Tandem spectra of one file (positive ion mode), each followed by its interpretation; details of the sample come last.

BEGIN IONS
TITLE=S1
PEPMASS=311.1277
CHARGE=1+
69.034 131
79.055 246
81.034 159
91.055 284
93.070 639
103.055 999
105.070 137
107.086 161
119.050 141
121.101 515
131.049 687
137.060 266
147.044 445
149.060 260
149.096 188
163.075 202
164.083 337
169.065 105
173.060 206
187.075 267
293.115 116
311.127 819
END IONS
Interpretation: Ion formula C19H19O4+; adduct and structure open. (p = 0.99). CE 27.5.

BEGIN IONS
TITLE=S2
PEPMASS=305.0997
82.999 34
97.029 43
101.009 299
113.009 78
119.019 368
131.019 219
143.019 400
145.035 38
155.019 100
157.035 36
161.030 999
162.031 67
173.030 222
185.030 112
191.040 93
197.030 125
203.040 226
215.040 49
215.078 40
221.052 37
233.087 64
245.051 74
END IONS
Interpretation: Not annotated. CE 27.5.

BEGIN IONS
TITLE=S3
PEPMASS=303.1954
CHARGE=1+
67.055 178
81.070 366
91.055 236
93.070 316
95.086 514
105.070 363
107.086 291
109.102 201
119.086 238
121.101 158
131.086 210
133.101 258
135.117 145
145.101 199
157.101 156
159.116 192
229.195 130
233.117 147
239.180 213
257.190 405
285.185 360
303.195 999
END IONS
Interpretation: Fragments: 257.190 C18H25O+, 95.086 C7H11+. Ion formula C19H27O3+; adduct and structure open. (p = 1.00). CE 27.5.
Possible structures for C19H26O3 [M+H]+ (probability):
  CC12CCC3C(CC(=O)C4CC(=O)CCC43C)C1CCC2=O: 5%
  CC12CCC3C(CC(=O)C45OC4CCCC35C)C1CCC2=O: 5%
  CC12CCC3C(CCC4CC(=O)C(=O)CC43C)C1CCC2=O: 3%
  other: 87%

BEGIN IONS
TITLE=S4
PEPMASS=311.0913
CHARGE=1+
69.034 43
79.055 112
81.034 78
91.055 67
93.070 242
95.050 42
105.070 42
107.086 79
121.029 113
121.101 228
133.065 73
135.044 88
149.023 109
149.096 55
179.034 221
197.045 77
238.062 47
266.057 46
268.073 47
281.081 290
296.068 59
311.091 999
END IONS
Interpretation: C18H15O5+; most likely C18H14O5 as [M+H]+. No structure assigned. Class: Flavonoids. (p = 0.98). CE 27.5.

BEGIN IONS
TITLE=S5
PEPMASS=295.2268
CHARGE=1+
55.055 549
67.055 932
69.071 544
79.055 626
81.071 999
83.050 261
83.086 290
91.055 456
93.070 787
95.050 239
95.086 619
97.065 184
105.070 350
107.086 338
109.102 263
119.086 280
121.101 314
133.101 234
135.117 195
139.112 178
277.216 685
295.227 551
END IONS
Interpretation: Ion formula C18H31O3+; adduct and structure open. (p = 1.00). CE 27.5.

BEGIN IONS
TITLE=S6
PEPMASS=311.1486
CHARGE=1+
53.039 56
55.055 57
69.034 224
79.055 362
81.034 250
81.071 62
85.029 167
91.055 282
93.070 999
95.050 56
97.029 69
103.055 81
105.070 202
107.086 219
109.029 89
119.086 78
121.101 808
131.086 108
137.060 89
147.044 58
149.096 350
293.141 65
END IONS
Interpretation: Fragment formulas: 149.096 C10H13O+, 121.101 C9H13+, 93.070 C7H9+, 79.055 C6H7+. Ion formula C16H23O6+; adduct and structure open. (p = 0.99). CE 27.5.

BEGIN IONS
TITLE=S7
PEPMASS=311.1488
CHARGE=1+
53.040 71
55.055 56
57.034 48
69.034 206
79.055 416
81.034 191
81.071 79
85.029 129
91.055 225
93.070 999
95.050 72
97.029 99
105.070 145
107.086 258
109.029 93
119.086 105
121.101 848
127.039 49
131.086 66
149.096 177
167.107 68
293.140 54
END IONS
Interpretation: Ion formula C16H23O6+; adduct and structure open. (p = 0.99). CE 27.5.

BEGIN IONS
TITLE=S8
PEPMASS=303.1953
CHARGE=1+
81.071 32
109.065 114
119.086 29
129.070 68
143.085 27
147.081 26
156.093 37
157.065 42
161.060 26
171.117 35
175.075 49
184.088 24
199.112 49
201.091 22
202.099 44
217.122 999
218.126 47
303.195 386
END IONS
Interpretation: Main product ions: 217.122 C14H17O2+, 175.075 C11H11O2+, 129.070 C10H9+, 109.065 C7H9O+. Ion formula C19H27O3+; adduct and structure open. (p = 1.00). CE 27.5.

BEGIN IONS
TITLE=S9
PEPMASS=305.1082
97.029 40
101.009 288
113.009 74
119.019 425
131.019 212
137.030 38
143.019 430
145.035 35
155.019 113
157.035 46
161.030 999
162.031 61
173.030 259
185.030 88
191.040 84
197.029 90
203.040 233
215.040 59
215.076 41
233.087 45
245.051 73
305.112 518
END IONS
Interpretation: No annotation. CE 27.5.

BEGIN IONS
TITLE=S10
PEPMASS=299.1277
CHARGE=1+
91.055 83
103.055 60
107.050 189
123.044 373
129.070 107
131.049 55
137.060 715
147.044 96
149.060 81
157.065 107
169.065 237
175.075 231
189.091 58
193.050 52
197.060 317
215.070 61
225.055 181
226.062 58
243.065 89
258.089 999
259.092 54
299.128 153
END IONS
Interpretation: C18H19O4+; most likely C18H18O4 as [M+H]+. No structure assigned. (p = 0.92). CE 27.5.

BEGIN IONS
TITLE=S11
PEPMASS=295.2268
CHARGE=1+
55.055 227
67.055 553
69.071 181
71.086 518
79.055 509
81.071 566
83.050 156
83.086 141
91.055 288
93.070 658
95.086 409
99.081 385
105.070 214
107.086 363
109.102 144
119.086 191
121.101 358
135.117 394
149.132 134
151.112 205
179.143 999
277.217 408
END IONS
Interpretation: Main product ions: 179.143 C12H19O+, 93.070 C7H9+, 81.071 C6H9+, 67.055 C5H7+. C18H31O3+; most likely C18H30O3 as [M+H]+. No structure assigned. (p = 0.74). CE 27.5.

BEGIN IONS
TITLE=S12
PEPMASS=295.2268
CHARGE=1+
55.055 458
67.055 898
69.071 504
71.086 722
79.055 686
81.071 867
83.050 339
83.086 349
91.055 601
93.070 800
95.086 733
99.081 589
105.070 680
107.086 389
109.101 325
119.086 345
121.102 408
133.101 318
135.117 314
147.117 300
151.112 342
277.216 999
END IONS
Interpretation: Ion formula C18H31O3+; adduct and structure open. (p = 1.00). CE 27.5.

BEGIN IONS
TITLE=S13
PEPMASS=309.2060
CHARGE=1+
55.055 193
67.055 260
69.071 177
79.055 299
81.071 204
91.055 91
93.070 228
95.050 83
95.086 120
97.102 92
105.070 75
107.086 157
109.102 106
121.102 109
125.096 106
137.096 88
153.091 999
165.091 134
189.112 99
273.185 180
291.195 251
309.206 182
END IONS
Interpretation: Peaks explained: 291.195 C18H27O3+, 153.091 C9H13O2+, 93.070 C7H9+, 81.071 C6H9+, 79.055 C6H7+, 67.055 C5H7+. Ion formula C18H29O4+; adduct and structure open. (p = 1.00). CE 27.5.

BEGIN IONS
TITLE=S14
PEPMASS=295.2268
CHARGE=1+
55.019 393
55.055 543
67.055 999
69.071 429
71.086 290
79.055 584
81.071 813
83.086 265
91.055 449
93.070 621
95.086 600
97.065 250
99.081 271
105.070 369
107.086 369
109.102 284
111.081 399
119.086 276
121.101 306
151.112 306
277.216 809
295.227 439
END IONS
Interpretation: Assigned ions: 277.216 C18H29O2+, 93.070 C7H9+, 81.071 C6H9+, 67.055 C5H7+. Ion formula C18H31O3+; adduct and structure open. (p = 1.00). CE 27.5.

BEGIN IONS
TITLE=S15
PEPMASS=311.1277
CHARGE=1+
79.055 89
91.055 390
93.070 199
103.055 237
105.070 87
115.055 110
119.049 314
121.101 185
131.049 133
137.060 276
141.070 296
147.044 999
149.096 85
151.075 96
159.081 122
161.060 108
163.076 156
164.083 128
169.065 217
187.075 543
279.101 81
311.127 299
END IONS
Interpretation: Ion formula C19H19O4+; adduct and structure open. (p = 1.00). CE 27.5.

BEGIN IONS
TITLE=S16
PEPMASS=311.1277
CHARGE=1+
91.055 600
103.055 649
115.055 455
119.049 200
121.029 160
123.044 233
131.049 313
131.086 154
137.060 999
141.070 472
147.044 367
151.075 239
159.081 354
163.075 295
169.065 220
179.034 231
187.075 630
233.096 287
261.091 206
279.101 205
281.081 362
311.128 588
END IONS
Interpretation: Assigned ions: 187.075 C12H11O2+, 141.070 C11H9+, 137.060 C8H9O2+, 115.055 C9H7+, 103.055 C8H7+, 91.055 C7H7+. Ion formula C19H19O4+; adduct and structure open. (p = 1.00). CE 27.5.

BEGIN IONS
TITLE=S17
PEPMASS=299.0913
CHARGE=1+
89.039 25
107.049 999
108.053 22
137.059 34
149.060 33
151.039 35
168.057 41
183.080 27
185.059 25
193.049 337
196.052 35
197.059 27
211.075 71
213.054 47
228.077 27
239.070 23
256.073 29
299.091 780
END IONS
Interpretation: C17H15O5+; most likely C17H14O5 as [M+H]+. No structure assigned. Class: Benzopyrans. (p = 0.95). CE 27.5.

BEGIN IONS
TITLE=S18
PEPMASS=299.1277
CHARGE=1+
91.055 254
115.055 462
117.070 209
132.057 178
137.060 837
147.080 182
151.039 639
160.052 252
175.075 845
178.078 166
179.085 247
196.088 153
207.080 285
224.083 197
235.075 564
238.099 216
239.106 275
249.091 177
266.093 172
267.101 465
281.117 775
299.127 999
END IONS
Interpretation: Ion formula C18H19O4+; adduct and structure open. (p = 1.00). CE 27.5.

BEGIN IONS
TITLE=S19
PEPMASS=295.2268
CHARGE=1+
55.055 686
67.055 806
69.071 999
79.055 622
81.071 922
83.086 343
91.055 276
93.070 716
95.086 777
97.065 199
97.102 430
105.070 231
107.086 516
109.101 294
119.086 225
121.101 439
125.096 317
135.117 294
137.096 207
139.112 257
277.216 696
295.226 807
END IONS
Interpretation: Ion formula C18H31O3+; adduct and structure open. (p = 1.00). CE 27.5.

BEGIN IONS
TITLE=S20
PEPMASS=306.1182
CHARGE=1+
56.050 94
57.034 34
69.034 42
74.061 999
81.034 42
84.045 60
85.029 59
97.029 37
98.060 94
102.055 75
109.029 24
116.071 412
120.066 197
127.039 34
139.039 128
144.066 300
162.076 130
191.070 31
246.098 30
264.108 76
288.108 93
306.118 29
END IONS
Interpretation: Ion formula C12H20NO8+; adduct and structure open. (p = 1.00). CE 27.5.

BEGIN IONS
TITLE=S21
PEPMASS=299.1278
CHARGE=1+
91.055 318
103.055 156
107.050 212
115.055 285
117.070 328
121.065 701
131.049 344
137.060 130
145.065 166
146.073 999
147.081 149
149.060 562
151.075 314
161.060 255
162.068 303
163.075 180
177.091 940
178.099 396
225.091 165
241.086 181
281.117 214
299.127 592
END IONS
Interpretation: C18H19O4+; most likely C18H18O4 as [M+H]+. No structure assigned. (p = 0.90). CE 27.5.

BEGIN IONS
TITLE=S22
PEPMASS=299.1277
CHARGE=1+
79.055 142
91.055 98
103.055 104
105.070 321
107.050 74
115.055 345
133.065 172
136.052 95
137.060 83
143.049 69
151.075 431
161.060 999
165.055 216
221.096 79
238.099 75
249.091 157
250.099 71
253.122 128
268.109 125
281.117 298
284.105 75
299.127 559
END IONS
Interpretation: Fragments: 281.117 C18H17O3+, 165.055 C9H9O3+, 161.060 C10H9O2+, 151.075 C9H11O2+, 115.055 C9H7+, 105.070 C8H9+. Ion formula C18H19O4+; adduct and structure open. (p = 0.99). CE 27.5.

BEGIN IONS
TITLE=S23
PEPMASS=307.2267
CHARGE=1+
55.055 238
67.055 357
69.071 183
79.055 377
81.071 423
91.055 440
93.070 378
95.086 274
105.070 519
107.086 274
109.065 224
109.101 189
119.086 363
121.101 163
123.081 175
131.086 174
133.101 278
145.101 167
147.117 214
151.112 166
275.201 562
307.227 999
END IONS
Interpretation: Ion formula C19H31O3+; adduct and structure open. (p = 1.00). CE 27.5.
Possible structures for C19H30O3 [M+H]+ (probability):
  CCC=CCC1C(=O)C=CC1CCCCCCCC(=O)OC: 10%
  other: 90%

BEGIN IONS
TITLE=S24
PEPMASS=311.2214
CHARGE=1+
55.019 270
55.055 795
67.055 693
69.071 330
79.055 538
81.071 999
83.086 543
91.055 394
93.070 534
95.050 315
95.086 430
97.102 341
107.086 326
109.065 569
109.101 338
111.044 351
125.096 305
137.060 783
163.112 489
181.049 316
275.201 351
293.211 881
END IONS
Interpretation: Ion formula C18H31O4+; adduct and structure open. (p = 1.00). CE 27.5.

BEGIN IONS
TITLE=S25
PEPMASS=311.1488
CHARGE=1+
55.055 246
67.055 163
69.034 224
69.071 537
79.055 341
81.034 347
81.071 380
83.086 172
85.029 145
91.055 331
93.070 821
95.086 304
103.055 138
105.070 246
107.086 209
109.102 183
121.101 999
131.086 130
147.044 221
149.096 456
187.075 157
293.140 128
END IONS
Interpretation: Main product ions: 121.101 C9H13+, 93.070 C7H9+. Ion formula C16H23O6+; adduct and structure open. (p = 0.99). CE 27.5.

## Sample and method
Source given for the study: Callistemon rigidus
MS platform: Q Exactive
Project: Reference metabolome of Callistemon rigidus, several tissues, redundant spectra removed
